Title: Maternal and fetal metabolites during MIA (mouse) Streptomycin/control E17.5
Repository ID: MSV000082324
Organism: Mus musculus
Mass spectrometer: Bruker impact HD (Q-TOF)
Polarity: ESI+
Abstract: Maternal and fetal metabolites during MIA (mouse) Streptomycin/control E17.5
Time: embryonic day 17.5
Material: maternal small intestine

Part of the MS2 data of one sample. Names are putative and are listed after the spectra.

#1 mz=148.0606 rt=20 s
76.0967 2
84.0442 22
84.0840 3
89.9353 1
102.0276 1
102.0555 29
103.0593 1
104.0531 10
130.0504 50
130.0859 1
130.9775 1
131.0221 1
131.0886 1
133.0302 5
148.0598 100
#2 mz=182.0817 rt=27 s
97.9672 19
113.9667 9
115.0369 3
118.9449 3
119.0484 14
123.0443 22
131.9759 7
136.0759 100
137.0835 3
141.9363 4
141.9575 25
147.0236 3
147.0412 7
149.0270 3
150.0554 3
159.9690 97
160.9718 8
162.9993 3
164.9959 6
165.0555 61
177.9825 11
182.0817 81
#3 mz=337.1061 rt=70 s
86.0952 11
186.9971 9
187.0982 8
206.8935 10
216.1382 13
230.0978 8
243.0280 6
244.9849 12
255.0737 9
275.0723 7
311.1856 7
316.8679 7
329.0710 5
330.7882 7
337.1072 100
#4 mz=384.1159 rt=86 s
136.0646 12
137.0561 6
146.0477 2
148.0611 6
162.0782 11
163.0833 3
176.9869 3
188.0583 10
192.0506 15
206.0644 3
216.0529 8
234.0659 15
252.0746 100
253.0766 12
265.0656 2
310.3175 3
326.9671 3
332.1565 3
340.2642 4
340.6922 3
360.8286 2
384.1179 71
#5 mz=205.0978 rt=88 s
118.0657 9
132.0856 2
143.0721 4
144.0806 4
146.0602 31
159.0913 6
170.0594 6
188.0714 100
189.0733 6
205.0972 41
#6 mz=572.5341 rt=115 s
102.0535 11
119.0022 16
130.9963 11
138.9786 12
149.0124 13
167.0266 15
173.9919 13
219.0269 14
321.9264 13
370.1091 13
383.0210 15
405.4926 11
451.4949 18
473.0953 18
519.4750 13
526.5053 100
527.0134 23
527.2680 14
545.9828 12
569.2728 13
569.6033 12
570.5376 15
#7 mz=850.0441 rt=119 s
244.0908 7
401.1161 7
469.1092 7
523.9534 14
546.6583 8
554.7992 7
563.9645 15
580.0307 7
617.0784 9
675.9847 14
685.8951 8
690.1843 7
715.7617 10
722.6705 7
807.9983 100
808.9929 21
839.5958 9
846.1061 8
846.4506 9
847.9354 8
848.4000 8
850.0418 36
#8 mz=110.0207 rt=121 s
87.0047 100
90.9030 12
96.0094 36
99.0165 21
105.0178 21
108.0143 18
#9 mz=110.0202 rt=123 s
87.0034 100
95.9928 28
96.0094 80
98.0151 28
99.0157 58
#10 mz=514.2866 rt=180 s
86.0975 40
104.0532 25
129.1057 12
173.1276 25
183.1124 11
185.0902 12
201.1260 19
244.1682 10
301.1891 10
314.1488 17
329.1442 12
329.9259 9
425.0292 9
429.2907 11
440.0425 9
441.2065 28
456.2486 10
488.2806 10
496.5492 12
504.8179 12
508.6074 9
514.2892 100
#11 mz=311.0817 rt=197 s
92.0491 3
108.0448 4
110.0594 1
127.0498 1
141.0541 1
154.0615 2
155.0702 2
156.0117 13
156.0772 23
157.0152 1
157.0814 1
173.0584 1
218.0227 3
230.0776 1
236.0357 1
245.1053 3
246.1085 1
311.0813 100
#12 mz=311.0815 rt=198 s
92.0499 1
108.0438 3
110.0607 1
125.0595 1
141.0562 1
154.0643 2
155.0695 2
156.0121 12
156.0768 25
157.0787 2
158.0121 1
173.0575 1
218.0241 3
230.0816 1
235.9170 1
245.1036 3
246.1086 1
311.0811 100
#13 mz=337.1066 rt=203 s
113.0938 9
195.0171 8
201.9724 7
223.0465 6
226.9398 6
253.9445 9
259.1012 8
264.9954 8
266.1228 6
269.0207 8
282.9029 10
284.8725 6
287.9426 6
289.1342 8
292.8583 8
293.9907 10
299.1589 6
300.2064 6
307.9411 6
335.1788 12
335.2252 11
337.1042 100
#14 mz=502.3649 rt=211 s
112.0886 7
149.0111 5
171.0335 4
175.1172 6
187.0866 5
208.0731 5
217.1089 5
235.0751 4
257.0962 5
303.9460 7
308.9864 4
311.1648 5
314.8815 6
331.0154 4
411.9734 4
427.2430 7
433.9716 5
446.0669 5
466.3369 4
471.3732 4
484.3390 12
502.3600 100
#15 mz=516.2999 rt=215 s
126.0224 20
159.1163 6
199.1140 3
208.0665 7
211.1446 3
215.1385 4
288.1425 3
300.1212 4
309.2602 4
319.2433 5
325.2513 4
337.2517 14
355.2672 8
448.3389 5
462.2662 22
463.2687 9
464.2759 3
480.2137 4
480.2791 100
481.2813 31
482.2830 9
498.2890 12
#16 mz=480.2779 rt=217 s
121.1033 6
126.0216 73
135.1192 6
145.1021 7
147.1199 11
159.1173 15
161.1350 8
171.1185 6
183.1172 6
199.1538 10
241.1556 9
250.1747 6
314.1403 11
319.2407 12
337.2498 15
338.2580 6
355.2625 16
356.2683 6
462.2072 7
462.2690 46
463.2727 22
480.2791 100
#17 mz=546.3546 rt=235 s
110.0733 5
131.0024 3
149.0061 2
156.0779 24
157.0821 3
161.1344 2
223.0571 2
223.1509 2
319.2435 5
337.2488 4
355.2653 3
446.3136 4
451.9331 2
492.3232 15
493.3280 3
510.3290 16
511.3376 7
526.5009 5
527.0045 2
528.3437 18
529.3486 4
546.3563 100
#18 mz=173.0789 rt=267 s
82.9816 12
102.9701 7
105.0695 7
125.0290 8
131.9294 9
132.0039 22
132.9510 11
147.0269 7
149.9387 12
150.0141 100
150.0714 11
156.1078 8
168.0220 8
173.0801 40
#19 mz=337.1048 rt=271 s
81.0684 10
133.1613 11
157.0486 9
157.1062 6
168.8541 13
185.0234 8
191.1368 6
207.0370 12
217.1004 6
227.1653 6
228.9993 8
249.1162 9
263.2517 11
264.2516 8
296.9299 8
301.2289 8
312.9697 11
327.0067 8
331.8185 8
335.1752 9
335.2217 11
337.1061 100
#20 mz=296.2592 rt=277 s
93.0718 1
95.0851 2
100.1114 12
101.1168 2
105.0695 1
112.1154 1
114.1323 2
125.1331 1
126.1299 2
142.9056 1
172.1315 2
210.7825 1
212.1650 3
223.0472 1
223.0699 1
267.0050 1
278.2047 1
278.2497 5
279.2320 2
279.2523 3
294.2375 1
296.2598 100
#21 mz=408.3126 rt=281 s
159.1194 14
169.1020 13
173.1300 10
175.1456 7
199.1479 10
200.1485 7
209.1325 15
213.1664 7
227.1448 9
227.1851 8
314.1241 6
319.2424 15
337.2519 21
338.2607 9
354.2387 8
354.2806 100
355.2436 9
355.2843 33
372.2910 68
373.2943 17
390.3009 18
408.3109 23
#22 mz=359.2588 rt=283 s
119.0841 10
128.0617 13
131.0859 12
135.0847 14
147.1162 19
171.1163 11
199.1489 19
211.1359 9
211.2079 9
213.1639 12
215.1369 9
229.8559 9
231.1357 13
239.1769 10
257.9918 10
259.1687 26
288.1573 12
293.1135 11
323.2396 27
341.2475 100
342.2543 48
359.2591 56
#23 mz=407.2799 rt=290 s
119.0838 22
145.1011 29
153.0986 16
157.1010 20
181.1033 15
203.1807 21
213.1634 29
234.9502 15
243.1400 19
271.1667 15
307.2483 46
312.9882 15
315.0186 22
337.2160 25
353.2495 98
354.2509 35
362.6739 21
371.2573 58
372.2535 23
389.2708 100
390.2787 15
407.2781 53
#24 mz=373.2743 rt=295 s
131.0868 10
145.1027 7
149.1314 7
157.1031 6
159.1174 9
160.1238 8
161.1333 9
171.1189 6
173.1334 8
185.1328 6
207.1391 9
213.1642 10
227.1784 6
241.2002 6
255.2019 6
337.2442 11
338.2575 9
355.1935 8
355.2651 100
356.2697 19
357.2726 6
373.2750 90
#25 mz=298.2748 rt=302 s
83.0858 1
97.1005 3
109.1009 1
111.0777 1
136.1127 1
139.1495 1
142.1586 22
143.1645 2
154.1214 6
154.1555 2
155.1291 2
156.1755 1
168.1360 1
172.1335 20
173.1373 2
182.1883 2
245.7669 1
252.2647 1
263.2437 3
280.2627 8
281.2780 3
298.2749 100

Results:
1 (148.0606): C5H9NO4, seen as [M+H]+; assigned to glutamic acid, NC(CCC(=O)O)C(=O)O. Class: Carboxylic acids and derivatives.
Peak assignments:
  84.0442 C4H6NO+ (CH2O2 + H2O lost)
  102.0555 C4H8NO2+ (CH2O2 lost)
  130.0504 C5H8NO3+ (H2O lost)
  148.0598 C5H10NO4+ (precursor)
Structure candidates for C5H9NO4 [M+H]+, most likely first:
  glutamic acid, NC(CCC(=O)O)C(=O)O: 94%
  something else: 6%
2 (182.0817): C9H11NO3, seen as [M+H]+; assigned to Tyrosine, NC(Cc1ccc(O)cc1)C(=O)O. Class: Carboxylic acids and derivatives.
Peak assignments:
  119.0484 C8H7O+ (CH5NO2 lost)
  123.0443 C7H7O2+ (C2H5NO lost)
  136.0759 C8H10NO+ tyrosine immonium
  165.0555 C9H9O3+ (NH3 lost)
  182.0817 C9H12NO3+ (precursor)
Structure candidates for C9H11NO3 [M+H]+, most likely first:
  Tyrosine, NC(Cc1ccc(O)cc1)C(=O)O: 93%
  something else: 7%
3 (337.1061): Unknown.
4 (384.1159): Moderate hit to S-N6-succinyladenosine, O=C(O)CC(Nc1ncnc2c1ncn2C1OC(CO)C(O)C1O)C(=O)O; C14H17N5O8 as [M+H]+. The formula is firmer than the structure. Belongs to Nucleosides, nucleotides, and analogues > Purine nucleosides.
Peak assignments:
  162.0782 C7H8N5+
  192.0506 C6H10NO6+ (C8H8N4O2 lost)
  252.0746 C11H12N2O5+•
  384.1179 C14H18N5O8+ (precursor)
5 (205.0978): [M+H]+, C11H12N2O2, NC(Cc1c[nH]c2ccccc12)C(=O)O, Tryptophan [level 2] The spectrum does not separate it from O=C(O)CNCc1c[nH]c2ccccc12.
Peak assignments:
  118.0657 C8H8N+ (C3H5NO2 lost)
  144.0806 C10H10N+ (CH3NO2 lost)
  146.0602 C9H8NO+ (C2H5NO lost)
  159.0913 C10H11N2+ (CH2O2 lost)
  170.0594 C11H8NO+ (H2O + NH3 lost)
  188.0714 C11H10NO2+ (NH3 lost)
  205.0972 C11H13N2O2+ (precursor)
6 (572.5341): No confident match or formula.
7 (850.0441): No confident match or formula.
8 (110.0207): Not annotated.
9 (110.0202): Unknown.
10 (514.2866): No confident match or formula.
11 (311.0817): Neutral formula C12H14N4O4S ([M+H]+); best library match Sulfadimethoxine, SMILES COc1cc(NS(=O)(=O)c2ccc(N)cc2)nc(OC)n1. The isomer Sulfadoxine (COc1ncnc(NS(=O)(=O)c2ccc(N)cc2)c1OC) fits about as well. (Benzenoids / Benzene and substituted derivatives).
Peak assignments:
  92.0491 C6H6N+
  108.0448 C6H6NO+
  110.0594 C6H8NO+
  127.0498 C5H7N2O2+ (C7H8N2O2S lost)
  154.0615 C6H8N3O2+ (C6H7NO2S lost)
  155.0702 C8H11O3+ (C4H4N4OS lost)
  156.0117 C6H6NO2S+ (C6H9N3O2 lost)
  156.0772 C6H10N3O2+ (C6H5NO2S lost)
  218.0227 C6H8N3O4S+ (C6H7N lost)
  311.0813 C12H15N4O4S+ (precursor)
12 (311.0815): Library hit: Sulfadimethoxine; C12H14N4O4S; [M+H]+; COc1cc(NS(=O)(=O)c2ccc(N)cc2)nc(OC)n1. Ambiguous: Sulfadoxine (COc1ncnc(NS(=O)(=O)c2ccc(N)cc2)c1OC) fits too. Class: Benzene and substituted derivatives.
Peak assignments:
  92.0499 C6H6N+
  108.0438 C6H6NO+
  110.0607 C6H8NO+
  156.0121 C6H6NO2S+ (C6H9N3O2 lost)
  156.0768 C6H10N3O2+ (C6H5NO2S lost)
  218.0241 C6H8N3O4S+ (C6H7N lost)
  245.1036 C12H13N4O2+ (H2O2S lost)
  311.0811 C12H15N4O4S+ (precursor)
13 (337.1066): No annotation.
14 (502.3649): Unassigned.
15 (516.2999): taurohyocholic acid, CC(CCC(=O)NCCS(=O)(=O)O)C1CCC2C3C(O)C(O)C4CC(O)CCC4(C)C3CCC12C or a close isomer (C26H45NO7S, [M+H]+). (p = 0.92).
Peak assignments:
  126.0224 C2H8NO3S+
  159.1163 C12H15+
  309.2602 C20H37S+
  319.2433 C24H31+ (C2H15NO7S lost)
  337.2517 C24H33O+ (C2H13NO6S lost)
  355.2672 C21H39O2S+ (C5H7NO5 lost)
  462.2662 C26H40NO4S+ (3 H2O lost)
  480.2791 C26H42NO5S+ (2 H2O lost)
  498.2890 C26H44NO6S+ (H2O lost)
Structure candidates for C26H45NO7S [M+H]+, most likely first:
  taurohyocholic acid, CC(CCC(=O)NCCS(=O)(=O)O)C1CCC2C3C(O)C(O)C4CC(O)CCC4(C)C3CCC12C: 27%
  CC(CCC(=O)NCCS(=O)(=O)O)C1CCC2C3CC(O)C4CC(O)CCC4(C)C3CC(O)C12C: 7%
  CC(CCC(=O)NCCS(=O)(=O)O)C1CCC2C3(O)CCC4CC(O)CCC4(C)C3CC(O)C12C: 5%
  something else: 61%
16 (480.2779): Composition C26H42NO5S+; not identified further. May be an in-source fragment. (p = 0.98).
Peak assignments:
  126.0216 C2H8NO3S+
  145.1021 C11H13+
  147.1199 C8H19S+
  159.1173 C12H15+
  183.1172 C14H15+
  355.2625 C24H35O2+ (C2H7NO3S lost)
  462.2690 C26H40NO4S+ (H2O lost)
  480.2791 C26H42NO5S+ (precursor)
17 (546.3546): His-CA, CC(CCC(=O)NC(Cc1cnc[nH]1)C(=O)O)C1CCC2C3C(O)CC4CC(O)CCC4(C)C3CC(O)C12C or a close isomer (C30H47N3O6, [M+H]+).
Peak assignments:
  156.0779 C6H10N3O2+
  319.2435 C24H31+
  337.2488 C19H33N2O3+
  355.2653 C24H35O2+ (C6H13N3O4 lost)
  446.3136 C26H42N2O4+•
  492.3232 C30H42N3O3+ (3 H2O lost)
  528.3437 C30H46N3O5+ (H2O lost)
  546.3563 C30H48N3O6+ (precursor)
Structure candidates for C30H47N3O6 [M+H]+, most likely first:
  His-CA, CC(CCC(=O)NC(Cc1cnc[nH]1)C(=O)O)C1CCC2C3C(O)CC4CC(O)CCC4(C)C3CC(O)C12C: 49%
  something else: 51%
18 (173.0789): No annotation.
19 (337.1048): Not annotated.
20 (296.2592): Composition C18H34NO2+; not identified further.
Peak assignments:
  95.0851 C7H11+
  100.1114 C6H14N+ (C12H20O2 lost)
  105.0695 C8H9+ (C10H25NO2 lost)
  125.1331 C9H17+ (C9H17NO2 lost)
  212.1650 C12H22NO2+ (C6H12 lost)
  279.2320 C18H31O2+ (NH3 lost)
  296.2598 C18H34NO2+ (precursor)
21 (408.3126): Likely formula C24H41NO4 ([M+H]+, ion C24H42NO4+).
Peak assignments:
  169.1020 C13H13+
  199.1479 C15H19+
  209.1325 C16H17+ (C8H25NO4 lost)
  319.2424 C24H31+ (H11NO4 lost)
  337.2519 C24H33O+ (H9NO3 lost)
  354.2806 C24H36NO+ (3 H2O lost)
  372.2910 C24H38NO2+ (2 H2O lost)
  390.3009 C24H40NO3+ (H2O lost)
  408.3109 C24H42NO4+ (precursor)
Structure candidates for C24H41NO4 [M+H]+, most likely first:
  CC(CCC(N)=O)C1CCC2C3C(O)CC4CC(O)CCC4(C)C3CC(O)C12C: 49%
  CC(CCC(=O)O)C1CCC2C3C(O)CC4CC(N)CCC4(C)C3CC(O)C12C: 6%
  CC(CCC(N)=O)C1CCC2C3C(O)C(O)C4CC(O)CCC4(C)C3CCC12C (in silico): 3%
  something else: 42%
22 (359.2588): Composition C23H35O3+; not identified further. (p = 0.99).
Peak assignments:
  128.0617 C10H8+•
  131.0859 C10H11+
  147.1162 C11H15+
  171.1163 C13H15+ (C10H20O3 lost)
  199.1489 C15H19+ (C8H16O3 lost)
  213.1639 C16H21+ (C7H14O3 lost)
  259.1687 C17H23O2+ (C6H12O lost)
  341.2475 C23H33O2+ (H2O lost)
  342.2543 C23H34O2+•
  359.2591 C23H35O3+ (precursor)
Structure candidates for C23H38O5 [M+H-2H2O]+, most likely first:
  Norcholic acid, CC(CC(=O)O)C1CCC2C3C(O)CC4CC(O)CCC4(C)C3CC(O)C12C: 21%
  something else: 79%
23 (407.2799): Composition C24H39O5+; not identified further. Class: Steroids and steroid derivatives. (p = 1.00).
Peak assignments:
  145.1011 C11H13+
  157.1010 C12H13+
  203.1807 C15H23+
  213.1634 C16H21+ (C8H18O5 lost)
  307.2483 C16H35O5+ (C8H4 lost)
  337.2160 C23H29O2+ (CH10O3 lost)
  353.2495 C24H33O2+ (3 H2O lost)
  371.2573 C24H35O3+ (2 H2O lost)
  389.2708 C24H37O4+ (H2O lost)
  390.2787 C24H38O4+•
  407.2781 C24H39O5+ (precursor)
24 (373.2743): Composition C24H37O3+; not identified further. Class: Steroids and steroid derivatives.
Peak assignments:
  159.1174 C12H15+
  161.1333 C12H17+
  173.1334 C13H17+
  185.1328 C14H17+ (C10H20O3 lost)
  207.1391 C13H19O2+ (C11H18O lost)
  213.1642 C16H21+ (C8H16O3 lost)
  355.2651 C24H35O2+ (H2O lost)
  373.2750 C24H37O3+ (precursor)
25 (298.2748): Composition C18H36NO2+; not identified further.
Peak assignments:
  83.0858 C6H11+
  97.1005 C7H13+
  109.1009 C8H13+ (C10H23NO2 lost)
  136.1127 C9H14N+ (C9H22O2 lost)
  142.1586 C9H20N+ (C9H16O2 lost)
  156.1755 C10H22N+ (C8H14O2 lost)
  172.1335 C9H18NO2+ (C9H18 lost)
  280.2627 C18H34NO+ (H2O lost)
  298.2749 C18H36NO2+ (precursor)
